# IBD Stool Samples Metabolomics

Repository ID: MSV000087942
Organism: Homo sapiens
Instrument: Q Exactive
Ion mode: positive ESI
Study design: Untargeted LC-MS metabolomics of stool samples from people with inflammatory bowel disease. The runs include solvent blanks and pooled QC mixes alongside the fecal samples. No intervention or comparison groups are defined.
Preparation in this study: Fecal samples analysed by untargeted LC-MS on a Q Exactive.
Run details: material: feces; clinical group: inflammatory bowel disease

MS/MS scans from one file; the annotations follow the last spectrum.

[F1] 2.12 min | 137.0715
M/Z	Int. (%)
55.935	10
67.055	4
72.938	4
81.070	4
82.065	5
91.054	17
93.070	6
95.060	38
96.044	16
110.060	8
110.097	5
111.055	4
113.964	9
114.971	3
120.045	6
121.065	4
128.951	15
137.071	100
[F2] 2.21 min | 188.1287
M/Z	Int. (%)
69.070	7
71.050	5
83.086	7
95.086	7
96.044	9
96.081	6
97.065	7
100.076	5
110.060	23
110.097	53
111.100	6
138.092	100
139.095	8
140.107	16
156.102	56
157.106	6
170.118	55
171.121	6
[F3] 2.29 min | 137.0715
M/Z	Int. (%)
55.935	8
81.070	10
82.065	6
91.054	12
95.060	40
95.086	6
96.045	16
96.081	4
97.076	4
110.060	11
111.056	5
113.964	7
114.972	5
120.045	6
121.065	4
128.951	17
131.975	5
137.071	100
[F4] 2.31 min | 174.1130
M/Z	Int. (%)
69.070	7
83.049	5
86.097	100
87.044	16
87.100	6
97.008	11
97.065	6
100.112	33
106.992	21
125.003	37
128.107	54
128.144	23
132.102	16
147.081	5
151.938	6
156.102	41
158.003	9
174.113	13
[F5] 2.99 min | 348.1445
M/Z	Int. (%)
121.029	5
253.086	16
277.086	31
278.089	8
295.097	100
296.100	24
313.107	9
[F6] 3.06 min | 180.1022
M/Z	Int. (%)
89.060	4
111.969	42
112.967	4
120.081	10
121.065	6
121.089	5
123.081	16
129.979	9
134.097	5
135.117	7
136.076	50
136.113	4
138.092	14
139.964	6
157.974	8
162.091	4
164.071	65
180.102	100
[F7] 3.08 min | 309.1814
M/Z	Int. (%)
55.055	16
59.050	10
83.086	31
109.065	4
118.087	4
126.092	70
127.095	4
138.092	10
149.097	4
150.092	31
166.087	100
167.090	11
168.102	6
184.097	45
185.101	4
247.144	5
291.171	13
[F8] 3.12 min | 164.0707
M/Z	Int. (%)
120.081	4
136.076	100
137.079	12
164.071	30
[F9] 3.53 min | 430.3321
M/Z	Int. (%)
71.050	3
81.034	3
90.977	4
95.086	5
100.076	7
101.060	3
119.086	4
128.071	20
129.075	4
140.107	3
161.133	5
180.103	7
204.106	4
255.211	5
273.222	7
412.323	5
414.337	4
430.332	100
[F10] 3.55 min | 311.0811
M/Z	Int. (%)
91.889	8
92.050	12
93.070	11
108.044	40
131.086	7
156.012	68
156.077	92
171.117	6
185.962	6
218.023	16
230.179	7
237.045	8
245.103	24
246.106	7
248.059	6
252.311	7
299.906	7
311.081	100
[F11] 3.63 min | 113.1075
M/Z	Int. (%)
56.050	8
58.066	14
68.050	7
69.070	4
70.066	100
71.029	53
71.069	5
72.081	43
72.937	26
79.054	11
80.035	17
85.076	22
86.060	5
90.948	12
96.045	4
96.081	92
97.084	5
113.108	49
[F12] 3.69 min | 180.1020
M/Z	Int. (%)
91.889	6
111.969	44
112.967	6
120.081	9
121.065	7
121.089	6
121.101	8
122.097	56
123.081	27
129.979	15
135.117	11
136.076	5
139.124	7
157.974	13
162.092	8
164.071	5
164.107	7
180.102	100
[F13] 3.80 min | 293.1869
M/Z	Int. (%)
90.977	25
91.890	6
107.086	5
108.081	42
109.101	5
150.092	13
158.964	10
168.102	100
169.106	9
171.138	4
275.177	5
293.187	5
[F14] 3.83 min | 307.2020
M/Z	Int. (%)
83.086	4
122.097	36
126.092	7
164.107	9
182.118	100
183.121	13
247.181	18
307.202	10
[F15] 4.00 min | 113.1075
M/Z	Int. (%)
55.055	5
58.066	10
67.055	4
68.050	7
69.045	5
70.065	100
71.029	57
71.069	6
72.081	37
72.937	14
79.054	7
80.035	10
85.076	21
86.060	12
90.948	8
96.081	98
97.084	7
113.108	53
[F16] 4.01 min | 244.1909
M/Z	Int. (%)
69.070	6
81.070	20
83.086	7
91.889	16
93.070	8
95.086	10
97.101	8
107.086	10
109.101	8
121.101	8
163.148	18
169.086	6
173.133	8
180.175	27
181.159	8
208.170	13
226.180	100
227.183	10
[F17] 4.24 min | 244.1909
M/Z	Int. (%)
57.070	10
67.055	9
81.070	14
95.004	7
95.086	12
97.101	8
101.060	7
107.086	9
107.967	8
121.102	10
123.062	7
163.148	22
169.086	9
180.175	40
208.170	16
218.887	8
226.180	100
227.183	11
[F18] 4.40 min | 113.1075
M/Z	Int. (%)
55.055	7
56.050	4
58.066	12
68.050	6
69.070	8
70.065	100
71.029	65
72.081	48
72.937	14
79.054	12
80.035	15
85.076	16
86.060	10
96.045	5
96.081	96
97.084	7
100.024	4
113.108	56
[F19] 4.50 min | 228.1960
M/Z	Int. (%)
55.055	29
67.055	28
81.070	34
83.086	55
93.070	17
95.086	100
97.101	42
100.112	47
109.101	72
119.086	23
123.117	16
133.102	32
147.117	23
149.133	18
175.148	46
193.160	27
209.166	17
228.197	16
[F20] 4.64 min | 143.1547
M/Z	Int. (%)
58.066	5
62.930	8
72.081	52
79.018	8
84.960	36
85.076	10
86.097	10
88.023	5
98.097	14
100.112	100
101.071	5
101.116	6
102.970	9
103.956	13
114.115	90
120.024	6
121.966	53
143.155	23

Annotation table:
F1 (137.0715): Ion formula C7H9N2O+; adduct and structure open.
Peak assignments: m/z 67.055 C5H7+ (loss of C2H2N2O); m/z 81.070 C6H9+ (loss of CN2O); m/z 82.065 C5H8N+ (loss of C2HNO); m/z 95.060 C5H7N2+ (loss of C2H2O); m/z 96.044 C5H6NO+ (loss of C2H3N); m/z 110.060 C6H8NO+ (loss of HCN); m/z 111.055 C5H7N2O+ (loss of C2H2); m/z 120.045 C7H6NO+ (loss of NH3); m/z 137.071 precursor
F2 (188.1287): C9H18NO3+; most likely C9H17NO3 as [M+H]+. No structure assigned.
Peak assignments: m/z 69.070 C5H9+; m/z 71.050 C4H7O+; m/z 83.086 C6H11+; m/z 95.086 C7H11+ (loss of C2H7NO3); m/z 96.044 C5H6NO+ (loss of C4H12O2); m/z 96.081 C6H10N+ (loss of C3H8O3); m/z 97.065 C6H9O+ (loss of C3H9NO2); m/z 100.076 C5H10NO+ (loss of C4H8O2); m/z 110.060 C6H8NO+ (loss of C3H10O2); m/z 110.097 C7H12N+ (loss of C2H6O3); m/z 138.092 C8H12NO+ (loss of CH6O2); m/z 140.107 C8H14NO+ (loss of CH4O2); m/z 156.102 C8H14NO2+ (loss of CH4O); m/z 170.118 C9H16NO2+ (loss of H2O)
F3 (137.0715): Ion formula C7H9N2O+; adduct and structure open.
Peak assignments: m/z 81.070 C6H9+ (loss of CN2O); m/z 82.065 C5H8N+ (loss of C2HNO); m/z 95.060 C5H7N2+ (loss of C2H2O); m/z 96.045 C5H6NO+ (loss of C2H3N); m/z 110.060 C6H8NO+ (loss of HCN); m/z 111.056 C5H7N2O+ (loss of C2H2); m/z 120.045 C7H6NO+ (loss of NH3); m/z 137.071 precursor
F4 (174.1130): C8H16NO3+; most likely C8H15NO3 as [M+H]+. No structure assigned.
Peak assignments: m/z 69.070 C5H9+; m/z 83.049 C5H7O+ (loss of C3H9NO2); m/z 86.097 C5H12N+ (loss of C3H4O3); m/z 87.044 C4H7O2+ (loss of C4H9NO); m/z 97.065 C6H9O+ (loss of C2H7NO2); m/z 100.112 C6H14N+ (loss of C2H2O3); m/z 128.107 C7H14NO+ (loss of CH2O2); m/z 132.102 C6H14NO2+ (loss of C2H2O); m/z 156.102 C8H14NO2+ (loss of H2O); m/z 174.113 precursor
Possible structures for C8H15NO3 [M+H]+ (probability): N-acetyl-l-leucine, CC(=O)NC(CC(C)C)C(=O)O, p=0.08; acetyl (2S,3S)-2-amino-3-methylpentanoate, CCC(C)C(N)C(=O)OC(C)=O, p=0.04; N-Acetyl-allo-isoleucine, CCC(C)C(NC(C)=O)C(=O)O, p=0.04; N-acetyl-d-norleucine, CCCCC(NC(C)=O)C(=O)O, p=0.03; other, p=0.81
F5 (348.1445): C18H22NO6+; most likely C18H18O6 as [M+NH4]+. No structure assigned.
Peak assignments: m/z 121.029 C7H5O2+; m/z 253.086 C16H13O3+ (loss of C2H9NO3); m/z 277.086 C18H13O3+ (loss of H9NO3); m/z 295.097 C18H15O4+ (loss of 2 H2O + NH3); m/z 313.107 C18H17O5+ (loss of H2O + NH3)
Possible structures for C18H18O6 [M+NH4]+ (probability): O=C(O)CCc1ccc(Oc2cc(CCC(=O)O)ccc2O)cc1, p=0.09; O=C(O)CCc1ccc(O)c(-c2cc(CCC(=O)O)ccc2O)c1, p=0.08; O=C(O)CC(c1cccc(O)c1)C(CC(=O)O)c1cccc(O)c1 (in silico), p=0.03; other, p=0.80
F6 (180.1022): Ion formula C10H14NO2+; adduct and structure open.
Peak assignments: m/z 120.081 C8H10N+ (loss of C2H4O2); m/z 121.065 C8H9O+ (loss of C2H5NO); m/z 123.081 C8H11O+ (loss of C2H3NO); m/z 134.097 C9H12N+ (loss of CH2O2); m/z 136.076 C8H10NO+ (loss of C2H4O); m/z 136.113 C9H14N+ (loss of CO2); m/z 138.092 C8H12NO+ (loss of C2H2O); m/z 162.091 C10H12NO+ (loss of H2O); m/z 164.071 C9H10NO2+ (loss of CH4); m/z 180.102 precursor
F7 (309.1814): Tentative composition C16H25N2O4+.
Peak assignments: m/z 55.055 C4H7+; m/z 59.050 C3H7O+; m/z 83.086 C6H11+; m/z 109.065 C7H9O+; m/z 118.087 C5H12NO2+; m/z 126.092 C7H12NO+; m/z 138.092 C8H12NO+; m/z 149.097 C10H13O+; m/z 150.092 C9H12NO+; m/z 166.087 C9H12NO2+; m/z 168.102 C9H14NO2+; m/z 184.097 C9H14NO3+; m/z 247.144 C14H19N2O2+ (loss of C2H6O2); m/z 291.171 C16H23N2O3+ (loss of H2O)
F8 (164.0707): Ion formula C9H10NO2+; adduct and structure open.
Peak assignments: m/z 120.081 C8H10N+ (loss of CO2); m/z 136.076 C8H10NO+ (loss of CO); m/z 164.071 precursor
F9 (430.3321): Ion formula C27H44NO3+; adduct and structure open.
Peak assignments: m/z 71.050 C4H7O+; m/z 81.034 C5H5O+; m/z 95.086 C7H11+; m/z 100.076 C5H10NO+; m/z 101.060 C5H9O2+; m/z 119.086 C9H11+; m/z 128.071 C6H10NO2+; m/z 140.107 C8H14NO+; m/z 161.133 C12H17+; m/z 180.103 C10H14NO2+; m/z 255.211 C19H27+; m/z 273.222 C19H29O+; m/z 412.323 C27H42NO2+ (loss of H2O); m/z 430.332 precursor
F10 (311.0811): [M+H]+ of C12H14N4O4S. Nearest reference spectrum Sulfadimethoxine, COc1cc(NS(=O)(=O)c2ccc(N)cc2)nc(OC)n1; the fit is partial, so an isomer is as likely. The isomer Sulfadoxine (COc1ncnc(NS(=O)(=O)c2ccc(N)cc2)c1OC) fits about as well.
Peak assignments: m/z 108.044 C6H6NO+; m/z 156.012 C6H6NO2S+; m/z 156.077 C6H10N3O2+; m/z 218.023 C6H8N3O4S+ (loss of C6H7N); m/z 245.103 C12H13N4O2+ (loss of H2O2S); m/z 311.081 precursor
F11 (113.1075): Ion formula C6H13N2+; adduct and structure open.
Peak assignments: m/z 56.050 C3H6N+ (loss of C3H7N); m/z 58.066 C3H8N+ (loss of C3H5N); m/z 68.050 C4H6N+ (loss of C2H7N); m/z 69.070 C5H9+ (loss of CH4N2); m/z 70.066 C4H8N+ (loss of C2H5N); m/z 72.081 C4H10N+ (loss of C2H3N); m/z 85.076 C4H9N2+ (loss of C2H4); m/z 96.081 C6H10N+ (loss of NH3); m/z 113.108 precursor
F12 (180.1020): Ion formula C10H14NO2+; adduct and structure open.
Peak assignments: m/z 120.081 C8H10N+ (loss of C2H4O2); m/z 121.065 C8H9O+ (loss of C2H5NO); m/z 121.089 C8H11N+•; m/z 121.101 C9H13+ (loss of CHNO2); m/z 122.097 C8H12N+ (loss of C2H2O2); m/z 123.081 C8H11O+ (loss of C2H3NO); m/z 136.076 C8H10NO+ (loss of C2H4O); m/z 162.092 C10H12NO+ (loss of H2O); m/z 164.071 C9H10NO2+ (loss of CH4); m/z 180.102 precursor
F13 (293.1869): Ion formula C16H25N2O3+; adduct and structure open.
Peak assignments: m/z 107.086 C8H11+; m/z 108.081 C7H10N+; m/z 109.101 C8H13+; m/z 150.092 C9H12NO+; m/z 168.102 C9H14NO2+; m/z 171.138 C10H19O2+; m/z 275.177 C16H23N2O2+ (loss of H2O); m/z 293.187 precursor
F14 (307.2020): Tentative composition C17H27N2O3+.
Peak assignments: m/z 83.086 C6H11+; m/z 122.097 C8H12N+; m/z 126.092 C7H12NO+; m/z 164.107 C10H14NO+; m/z 182.118 C10H16NO2+; m/z 247.181 C15H23N2O+ (loss of C2H4O2); m/z 307.202 precursor
F15 (113.1075): Ion formula C6H13N2+; adduct and structure open.
Peak assignments: m/z 55.055 C4H7+ (loss of C2H6N2); m/z 58.066 C3H8N+ (loss of C3H5N); m/z 67.055 C5H7+ (loss of CH6N2); m/z 68.050 C4H6N+ (loss of C2H7N); m/z 69.045 C3H5N2+ (loss of C3H8); m/z 70.065 C4H8N+ (loss of C2H5N); m/z 72.081 C4H10N+ (loss of C2H3N); m/z 85.076 C4H9N2+ (loss of C2H4); m/z 96.081 C6H10N+ (loss of NH3); m/z 113.108 precursor
F16 (244.1909): C13H26NO3+; most likely C13H25NO3 as [M+H]+. No structure assigned. Likely class: Fatty Acyls.
Peak assignments: m/z 69.070 C5H9+; m/z 81.070 C6H9+; m/z 83.086 C6H11+; m/z 93.070 C7H9+; m/z 95.086 C7H11+; m/z 97.101 C7H13+; m/z 107.086 C8H11+; m/z 109.101 C8H13+; m/z 121.101 C9H13+; m/z 163.148 C12H19+ (loss of CH7NO3); m/z 173.133 C13H17+ (loss of H9NO3); m/z 180.175 C12H22N+ (loss of CH2O2 + H2O); m/z 181.159 C12H21O+ (loss of CH5NO2); m/z 208.170 C13H22NO+ (loss of 2 H2O); m/z 226.180 C13H24NO2+ (loss of H2O)
Possible structures for C13H25NO3 [M+H]+ (probability): 13-amino-13-oxotridecanoic acid, NC(=O)CCCCCCCCCCCC(=O)O (in silico), p=0.21; other, p=0.79
F17 (244.1909): C13H26NO3+; most likely C13H25NO3 as [M+H]+. No structure assigned. Likely class: Fatty Acyls.
Peak assignments: m/z 57.070 C4H9+; m/z 67.055 C5H7+; m/z 81.070 C6H9+; m/z 95.086 C7H11+; m/z 97.101 C7H13+; m/z 101.060 C5H9O2+; m/z 107.086 C8H11+; m/z 121.102 C9H13+; m/z 163.148 C12H19+ (loss of CH7NO3); m/z 180.175 C12H22N+ (loss of CH2O2 + H2O); m/z 208.170 C13H22NO+ (loss of 2 H2O); m/z 226.180 C13H24NO2+ (loss of H2O)
Possible structures for C13H25NO3 [M+H]+ (probability): 13-amino-13-oxotridecanoic acid, NC(=O)CCCCCCCCCCCC(=O)O (in silico), p=0.21; other, p=0.79
F18 (113.1075): Ion formula C6H13N2+; adduct and structure open.
Peak assignments: m/z 55.055 C4H7+ (loss of C2H6N2); m/z 56.050 C3H6N+ (loss of C3H7N); m/z 58.066 C3H8N+ (loss of C3H5N); m/z 68.050 C4H6N+ (loss of C2H7N); m/z 69.070 C5H9+ (loss of CH4N2); m/z 70.065 C4H8N+ (loss of C2H5N); m/z 72.081 C4H10N+ (loss of C2H3N); m/z 85.076 C4H9N2+ (loss of C2H4); m/z 96.081 C6H10N+ (loss of NH3); m/z 113.108 precursor
F19 (228.1960): Ion formula C13H26NO2+; adduct and structure open.
Peak assignments: m/z 55.055 C4H7+; m/z 67.055 C5H7+; m/z 81.070 C6H9+; m/z 83.086 C6H11+; m/z 93.070 C7H9+; m/z 95.086 C7H11+; m/z 97.101 C7H13+; m/z 109.101 C8H13+; m/z 119.086 C9H11+; m/z 123.117 C9H15+; m/z 133.102 C10H13+ (loss of C3H13NO2); m/z 147.117 C11H15+ (loss of C2H11NO2); m/z 149.133 C11H17+ (loss of C2H9NO2); m/z 175.148 C13H19+ (loss of 2 H2O + NH3); m/z 193.160 C13H21O+ (loss of H2O + NH3); m/z 228.197 precursor
F20 (143.1547): Ion formula C8H19N2+; adduct and structure open.
Peak assignments: m/z 58.066 C3H8N+ (loss of C5H11N); m/z 72.081 C4H10N+ (loss of C4H9N); m/z 85.076 C4H9N2+ (loss of C4H10); m/z 86.097 C5H12N+ (loss of C3H7N); m/z 98.097 C6H12N+ (loss of C2H7N); m/z 100.112 C6H14N+ (loss of C2H5N); m/z 143.155 precursor
